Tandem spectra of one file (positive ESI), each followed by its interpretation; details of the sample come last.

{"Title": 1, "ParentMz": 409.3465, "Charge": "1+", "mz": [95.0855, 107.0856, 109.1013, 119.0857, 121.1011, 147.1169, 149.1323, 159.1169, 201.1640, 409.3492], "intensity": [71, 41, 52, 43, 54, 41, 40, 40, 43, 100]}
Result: Unassigned. Elutes at 5.9 min.

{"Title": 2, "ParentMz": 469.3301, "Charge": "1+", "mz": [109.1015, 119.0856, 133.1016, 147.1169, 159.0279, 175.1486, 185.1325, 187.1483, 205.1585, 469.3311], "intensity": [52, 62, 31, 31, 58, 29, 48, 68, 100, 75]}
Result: Composition C30H45O4+; not identified further. (p = 1.00). Elutes at 5.9 min.

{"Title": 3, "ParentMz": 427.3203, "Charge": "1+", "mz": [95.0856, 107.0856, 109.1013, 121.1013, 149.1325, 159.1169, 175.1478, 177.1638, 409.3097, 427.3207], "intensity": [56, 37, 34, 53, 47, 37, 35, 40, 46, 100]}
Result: Fragment formulas: 409.3097 C28H41O2+, 177.1638 C13H21+, 159.1169 C12H15+, 149.1325 C11H17+, 121.1013 C9H13+, 95.0856 C7H11+. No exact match. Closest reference: 3-Hydroxy-11-ursen-28,13-olide, CC1CCC23CCC4(C)C5(C)CCC6C(C)(C)C(O)CCC6(C)C5C=CC4(OC2=O)C3C1C ([M+H]+ 455.3520), shifted by -28.0313 (-C2H4). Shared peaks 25, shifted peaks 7. Ion C28H43O3+, neutral C28H42O3. The scaffold is a hypothesis. Elutes at 5.8 min.

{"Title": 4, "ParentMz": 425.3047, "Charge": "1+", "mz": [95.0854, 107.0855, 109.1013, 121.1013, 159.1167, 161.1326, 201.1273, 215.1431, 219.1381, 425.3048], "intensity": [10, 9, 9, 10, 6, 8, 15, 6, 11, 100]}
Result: Fragments: 219.1381 C14H19O2+, 201.1273 C14H17O+, 121.1013 C9H13+, 95.0854 C7H11+. Composition C28H41O3+; not identified further. (p = 1.00). Elutes at 5.9 min.

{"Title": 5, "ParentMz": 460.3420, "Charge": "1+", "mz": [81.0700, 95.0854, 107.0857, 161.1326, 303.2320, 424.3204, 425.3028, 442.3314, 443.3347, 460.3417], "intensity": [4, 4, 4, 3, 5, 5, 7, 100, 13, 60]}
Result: Peaks explained: 442.3314 C28H44NO3+, 424.3204 C28H42NO2+, 303.2320 C20H31O2+, 107.0857 C8H11+, 95.0854 C7H11+. Composition C28H46NO4+; not identified further. (p = 1.00). Elutes at 5.9 min.

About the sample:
Species: Mus musculus
Instrument: Q Exactive
Sample: latitude and longitude as deposited: 42.06 N, 87.67 W; method: C18 reverse phase, positive mode, Q Exactive; time: necropsy; strain: C57BL/6N; extract: methanol-water (1:1); treatment: MV; sleep: sleep deprivation; material: stool
Study: ONR Primary - Stool
Keywords: sleep, GNPS, ONR, Stool, Metabolomics
